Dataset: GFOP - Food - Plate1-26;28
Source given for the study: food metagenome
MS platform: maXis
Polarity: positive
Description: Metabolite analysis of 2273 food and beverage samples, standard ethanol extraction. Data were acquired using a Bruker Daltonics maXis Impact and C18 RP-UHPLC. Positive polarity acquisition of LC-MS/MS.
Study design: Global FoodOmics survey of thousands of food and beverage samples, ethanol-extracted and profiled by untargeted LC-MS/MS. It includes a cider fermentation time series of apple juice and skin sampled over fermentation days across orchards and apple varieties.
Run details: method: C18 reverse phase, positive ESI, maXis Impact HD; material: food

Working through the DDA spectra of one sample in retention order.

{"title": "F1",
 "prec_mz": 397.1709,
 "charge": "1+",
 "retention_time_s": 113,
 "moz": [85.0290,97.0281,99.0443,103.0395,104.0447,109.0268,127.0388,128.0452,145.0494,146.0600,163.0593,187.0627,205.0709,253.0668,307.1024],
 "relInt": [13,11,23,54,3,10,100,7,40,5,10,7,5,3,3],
 "assignment": ["C4H5O2+","C5H5O2+","C5H7O2+","C4H7O3+","","","C6H7O3+","","C6H9O4+","","C6H11O5+","","C8H13O6+","",""]}
-> Likely formula C16H28O11 ([M+H]+, ion C16H29O11+). Estimated probability 0.98.

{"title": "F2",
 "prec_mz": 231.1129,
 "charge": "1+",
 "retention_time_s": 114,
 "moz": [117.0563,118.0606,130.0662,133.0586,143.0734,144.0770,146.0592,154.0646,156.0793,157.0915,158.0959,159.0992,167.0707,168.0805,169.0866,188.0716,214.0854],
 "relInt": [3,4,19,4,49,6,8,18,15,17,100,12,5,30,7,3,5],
 "assignment": ["","","C9H8N+ indolylmethyl (quinolinium)","","C10H9N+•","","C9H8NO+ loss of C4H7NO","C11H8N+ loss of C2H7NO2","","","C11H12N+ loss of C2H3NO2","","","C12H10N+ loss of CH5NO2","","C11H10NO2+ loss of C2H5N","C13H12NO2+ loss of NH3"]}
-> [M+H]+ of Tetrahydroharman-3-carboxylic acid (C13H14N2O2); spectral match. CC1NC(C(=O)O)Cc2c1[nH]c1ccccc21

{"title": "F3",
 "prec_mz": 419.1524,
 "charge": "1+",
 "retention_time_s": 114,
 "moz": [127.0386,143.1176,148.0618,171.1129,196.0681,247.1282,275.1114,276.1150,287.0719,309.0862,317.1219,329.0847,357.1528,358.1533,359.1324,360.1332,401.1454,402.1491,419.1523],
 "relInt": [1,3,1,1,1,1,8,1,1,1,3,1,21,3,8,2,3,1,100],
 "assignment": ["C6H7O3+","","","","","","","","","","","","C15H26NaO8+ loss of CH2O3","","","","","","precursor"]}
-> Likely formula C16H28O11 ([M+Na]+, ion C16H28NaO11+). Estimated probability 0.96.
Chance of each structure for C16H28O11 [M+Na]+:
  CC(O)C(C)OC1OC(COC(=O)CC(C)(O)CC(=O)O)C(O)C(O)C1O (in silico): 10%
  none of these: 90%

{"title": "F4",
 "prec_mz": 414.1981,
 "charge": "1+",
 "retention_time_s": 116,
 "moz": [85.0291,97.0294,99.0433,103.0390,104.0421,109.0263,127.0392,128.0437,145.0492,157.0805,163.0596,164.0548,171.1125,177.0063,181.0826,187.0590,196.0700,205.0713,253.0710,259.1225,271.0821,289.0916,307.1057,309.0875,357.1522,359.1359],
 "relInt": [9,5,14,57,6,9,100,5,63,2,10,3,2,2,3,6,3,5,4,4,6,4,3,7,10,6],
 "assignment": ["C4H5O2+","C5H5O2+","C5H7O2+","C4H7O3+","","","C6H7O3+","","C6H9O4+","","C6H11O5+","","","","","C8H11O5+","","C8H13O6+","","","","","","","",""]}
-> Likely formula C16H28O11 ([M+NH4]+, ion C16H32NO11+). Estimated probability 0.95.

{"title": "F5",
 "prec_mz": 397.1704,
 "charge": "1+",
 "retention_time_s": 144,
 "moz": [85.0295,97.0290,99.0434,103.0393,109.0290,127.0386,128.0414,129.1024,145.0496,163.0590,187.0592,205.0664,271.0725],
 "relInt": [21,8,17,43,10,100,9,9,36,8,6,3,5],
 "assignment": ["C4H5O2+","C5H5O2+","C5H7O2+","C4H7O3+","C6H5O2+","C6H7O3+","","","C6H9O4+","C6H11O5+","C8H11O5+","",""]}
-> Likely formula C16H28O11 ([M+H]+, ion C16H29O11+). Estimated probability 0.98.

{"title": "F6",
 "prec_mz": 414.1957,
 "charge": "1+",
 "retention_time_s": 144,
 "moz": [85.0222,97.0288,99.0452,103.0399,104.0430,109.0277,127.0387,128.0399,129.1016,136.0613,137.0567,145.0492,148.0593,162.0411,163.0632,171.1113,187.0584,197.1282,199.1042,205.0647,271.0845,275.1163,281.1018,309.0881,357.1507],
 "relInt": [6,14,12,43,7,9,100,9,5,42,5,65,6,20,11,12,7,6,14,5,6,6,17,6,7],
 "assignment": ["","C5H5O2+","","C4H7O3+","","C6H5O2+","C6H7O3+","","","","","C6H9O4+","","","C9H9NO2+•","","","","","C15H9O+","","","C14H17O6+","",""]}
-> The ion is C16H32NO11+. Estimated probability 0.96.

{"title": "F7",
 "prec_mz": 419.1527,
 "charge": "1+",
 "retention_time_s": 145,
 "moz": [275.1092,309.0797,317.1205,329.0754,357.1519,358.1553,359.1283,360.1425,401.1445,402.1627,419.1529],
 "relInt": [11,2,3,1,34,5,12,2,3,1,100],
 "assignment": ["C10H20NaO7+","","C12H22NaO8+","","C15H26NaO8+ loss of CH2O3","","","","C16H26NaO10+ loss of H2O","","precursor"]}
-> Likely formula C16H28O11 ([M+Na]+, ion C16H28NaO11+). Estimated probability 0.98.
Chance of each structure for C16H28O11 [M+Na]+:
  CC(O)C(C)OC1OC(COC(=O)CC(C)(O)CC(=O)O)C(O)C(O)C1O (in silico): 10%
  none of these: 90%

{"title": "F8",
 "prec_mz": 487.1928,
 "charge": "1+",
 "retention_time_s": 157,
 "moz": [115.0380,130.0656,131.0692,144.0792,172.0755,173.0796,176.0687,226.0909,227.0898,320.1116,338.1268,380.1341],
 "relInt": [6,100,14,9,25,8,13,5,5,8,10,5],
 "assignment": ["C5H7O3+","C9H8N+","","","C11H10NO+","","","C7H16NO7+","","C16H18NO6+","","C18H22NO8+"]}
-> Likely formula C21H27NO11 ([M+NH4]+, ion C21H31N2O11+). Estimated probability 0.99.

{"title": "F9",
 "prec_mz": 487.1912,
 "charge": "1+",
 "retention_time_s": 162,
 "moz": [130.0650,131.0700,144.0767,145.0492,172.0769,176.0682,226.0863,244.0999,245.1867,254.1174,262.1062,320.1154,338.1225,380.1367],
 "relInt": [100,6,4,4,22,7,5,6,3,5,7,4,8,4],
 "assignment": ["C9H8N+","","","C6H9O4+","","","C14H12NO2+","","","C16H16NO2+","C14H16NO4+","","C16H20NO7+",""]}
-> Likely formula C21H27NO11 ([M+NH4]+, ion C21H31N2O11+). Estimated probability 0.99.

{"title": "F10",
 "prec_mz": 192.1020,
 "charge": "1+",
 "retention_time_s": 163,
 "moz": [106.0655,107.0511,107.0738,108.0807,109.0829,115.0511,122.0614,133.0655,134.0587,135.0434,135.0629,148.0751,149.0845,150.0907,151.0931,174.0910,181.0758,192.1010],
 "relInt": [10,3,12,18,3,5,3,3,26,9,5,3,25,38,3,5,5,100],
 "assignment": ["C7H8N+ loss of C4H6O2","","C7H9N+•","C7H10N+ loss of C4H4O2","","","","C9H9O+ loss of C2H5NO","","C8H7O2+ loss of C3H7N","","C9H10NO+ loss of C2H4O","C9H11NO+•","C9H12NO+ loss of C2H2O","","C11H12NO+ loss of H2O","","precursor"]}
-> The ion is C11H14NO2+. Estimated probability 1.00.

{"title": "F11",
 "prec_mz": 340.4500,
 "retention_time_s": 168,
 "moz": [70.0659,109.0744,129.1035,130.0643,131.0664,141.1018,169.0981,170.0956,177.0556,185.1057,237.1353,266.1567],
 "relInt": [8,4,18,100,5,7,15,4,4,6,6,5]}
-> Unassigned.

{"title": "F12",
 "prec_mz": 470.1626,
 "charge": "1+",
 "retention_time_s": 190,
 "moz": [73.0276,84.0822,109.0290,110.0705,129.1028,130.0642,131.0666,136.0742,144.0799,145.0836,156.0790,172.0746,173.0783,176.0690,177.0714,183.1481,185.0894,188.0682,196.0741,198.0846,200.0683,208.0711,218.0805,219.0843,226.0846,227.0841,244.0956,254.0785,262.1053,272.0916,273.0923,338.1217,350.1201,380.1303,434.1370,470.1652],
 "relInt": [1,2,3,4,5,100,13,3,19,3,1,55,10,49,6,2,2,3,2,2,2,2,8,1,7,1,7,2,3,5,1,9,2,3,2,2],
 "assignment": ["","","","","","C9H8N+","","","C10H10N+","","","C11H10NO+","","","","","","","","","","","C12H12NO3+","","","","C14H14NO3+","","","C15H14NO4+","","C16H20NO7+","","","","precursor"]}
-> Likely formula C21H27NO11 ([M+H]+, ion C21H28NO11+). Estimated probability 0.98.
Chance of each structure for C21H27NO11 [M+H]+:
  O=C(Cc1cn(C2OC(CO)C(O)C2O)c2ccccc12)OCC1OC(O)C(O)C(O)C1O (in silico): 9%
  O=C(O)Cc1cn(C2OCC(O)C(O)C2OC2OC(CO)C(O)C(O)C2O)c2ccccc12: 4%
  O=C(Cc1cn(C2OC(CO)C(O)C2O)c2ccccc12)OC1OC(CO)C(O)C(O)C1O (in silico): 3%
  none of these: 84%

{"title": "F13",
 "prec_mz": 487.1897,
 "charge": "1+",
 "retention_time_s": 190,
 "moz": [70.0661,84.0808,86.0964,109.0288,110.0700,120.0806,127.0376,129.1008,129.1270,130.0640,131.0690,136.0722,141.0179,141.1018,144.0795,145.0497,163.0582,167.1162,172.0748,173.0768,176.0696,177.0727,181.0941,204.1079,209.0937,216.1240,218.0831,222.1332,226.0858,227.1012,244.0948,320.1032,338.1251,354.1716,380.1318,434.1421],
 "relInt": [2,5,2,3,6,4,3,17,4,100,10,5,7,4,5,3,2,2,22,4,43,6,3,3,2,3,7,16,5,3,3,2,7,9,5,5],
 "assignment": ["","C5H10N+","","","","C8H10N+","","","C8H17O+","C9H8N+","","","C6H5O4+","","","","","","C11H10NO+","","C10H10NO2+","","","","","","","C9H20NO5+","C14H12NO2+","","","","C16H20NO7+","","","C21H24NO9+ loss of 2 H2O + NH3"]}
-> Likely formula C21H27NO11 ([M+NH4]+, ion C21H31N2O11+). Estimated probability 0.94.
